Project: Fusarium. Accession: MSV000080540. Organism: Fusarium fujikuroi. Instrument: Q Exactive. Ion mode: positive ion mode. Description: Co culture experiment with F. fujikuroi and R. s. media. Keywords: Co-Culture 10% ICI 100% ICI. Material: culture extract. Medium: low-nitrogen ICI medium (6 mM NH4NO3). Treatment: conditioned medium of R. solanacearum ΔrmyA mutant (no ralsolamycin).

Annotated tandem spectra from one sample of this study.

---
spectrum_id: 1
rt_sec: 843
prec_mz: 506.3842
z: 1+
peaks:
  72.082: 12  # C4H10N+
  76.040: 31  # C2H6NO2+
  130.160: 37  # C8H20N+
  132.102: 56  # C6H14NO2+
  215.180: 13  # C16H23+
  321.258: 30
  339.267: 38
  340.271: 12
  367.321: 100  # C23H43O3+
  470.363: 28  # C30H48NO3+ (loss of 2 H2O)
Interpretation: Ion C30H52NO5+, likely [M+H]+ of C30H51NO5; structure open. Likely class: Steroids and steroid derivatives.

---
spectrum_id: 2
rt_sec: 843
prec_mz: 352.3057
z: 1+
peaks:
  57.071: 14  # C4H9+
  71.087: 23  # C5H11+
  85.102: 25  # C6H13+
  89.061: 100
  105.070: 11  # C8H9+
  107.071: 8  # C4H11O3+
  133.086: 37
  177.113: 7
  195.123: 22  # C8H19O5+
  335.281: 6  # C18H39O5+ (loss of NH3)
Interpretation: Ion C18H42NO5+, likely [M+NH4]+ of C18H38O5; structure open. Likely class: Organooxygen compounds.
Possible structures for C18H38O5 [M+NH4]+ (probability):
  2-[2-[2-(2-decoxyethoxy)ethoxy]ethoxy]ethanol, CCCCCCCCCCOCCOCCOCCOCCO: 37%
  2-[2-[2-[2-(8-methylnonoxy)ethoxy]ethoxy]ethoxy]ethanol, CC(C)CCCCCCCOCCOCCOCCOCCO: 5%
  other: 58%

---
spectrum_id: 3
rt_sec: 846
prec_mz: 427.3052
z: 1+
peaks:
  57.071: 46  # C4H9+
  89.061: 100
  121.065: 77  # C8H9O+
  133.086: 49
  147.081: 13  # C10H11O+
  165.091: 45  # C10H13O2+
  233.190: 26  # C16H25O+
  245.098: 15
  277.217: 19  # C18H29O2+
  311.055: 13
Interpretation: Ion C24H43O6+, likely [M+H]+ of C24H42O6; structure open.
Possible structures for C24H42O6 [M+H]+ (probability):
  CC(C)(C)CC(C)(C)c1ccc(OCCOCCOCCOCCOCCO)cc1: 43%
  other: 57%

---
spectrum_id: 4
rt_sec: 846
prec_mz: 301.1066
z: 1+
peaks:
  67.055: 26  # C5H7+
  89.061: 26
  95.050: 100  # C6H7O+
  133.087: 16
  205.050: 17  # C11H9O4+ (loss of C6H8O)
  207.066: 37  # C11H11O4+ (loss of C6H6O)
  255.102: 17  # C16H15O3+ (loss of CH2O2)
  261.123: 26
  273.112: 15  # C16H17O4+ (loss of CO)
  301.107: 98  # precursor
Interpretation: Best formula C17H16O5 as [M+H]+; not identified further.

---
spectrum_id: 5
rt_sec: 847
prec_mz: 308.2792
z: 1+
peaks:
  57.071: 16  # C4H9+
  59.050: 6  # C3H7O+
  71.087: 25  # C5H11+
  73.066: 6  # C4H9O+
  85.102: 21  # C6H13+
  89.061: 100
  101.060: 11  # C5H9O2+
  107.071: 6  # C4H11O3+
  133.086: 21
  151.097: 43  # C6H15O4+
Interpretation: Ion C16H38NO4+, likely [M+NH4]+ of C16H34O4; structure open. Likely class: Organooxygen compounds.
Possible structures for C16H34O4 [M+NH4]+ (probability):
  2-[2-(2-decoxyethoxy)ethoxy]ethanol, CCCCCCCCCCOCCOCCOCCO: 49%
  2-[2-[2-(8-methylnonoxy)ethoxy]ethoxy]ethanol, CC(C)CCCCCCCOCCOCCOCCO: 14%
  2-[2-[2-(3-methylnonoxy)ethoxy]ethoxy]ethanol, CCCCCCC(C)CCOCCOCCOCCO: 6%
  2-[2-[2-(7-methylnonoxy)ethoxy]ethoxy]ethanol, CCC(C)CCCCCCOCCOCCOCCO: 4%
  other: 27%

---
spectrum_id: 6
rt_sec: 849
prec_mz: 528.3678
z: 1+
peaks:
  100.113: 34
  105.071: 100  # C8H9+
  211.113: 16  # C15H15O+
  213.127: 16  # C15H17O+
  317.226: 19
  335.237: 87  # C24H31O+
  336.240: 19
  353.247: 77  # C24H33O2+
  439.283: 19
  457.308: 29
Interpretation: Ion formula C32H50NO5+; adduct and structure open. Likely class: Steroids and steroid derivatives.

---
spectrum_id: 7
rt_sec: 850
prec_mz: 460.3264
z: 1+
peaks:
  69.035: 72  # C4H5O+
  81.034: 71  # C5H5O+
  81.071: 93  # C6H9+
  89.061: 87
  95.086: 100  # C7H11+
  97.029: 59  # C5H5O2+
  109.029: 72  # C6H5O2+
  109.102: 72  # C8H13+
  127.040: 68  # C6H7O3+
  263.237: 72
Interpretation: Ion formula C24H46NO7+; adduct and structure open.

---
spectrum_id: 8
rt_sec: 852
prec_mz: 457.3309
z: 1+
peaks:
  71.087: 28  # C5H11+
  89.061: 43
  133.086: 18
  213.128: 24  # C15H17O+
  239.106: 17
  335.237: 52
  353.247: 100  # C24H33O2+
  354.251: 25
  371.258: 69  # C24H35O3+ (loss of C5H10O)
  372.261: 20
Interpretation: Ion formula C29H45O4+; adduct and structure open. Likely class: Steroids and steroid derivatives.
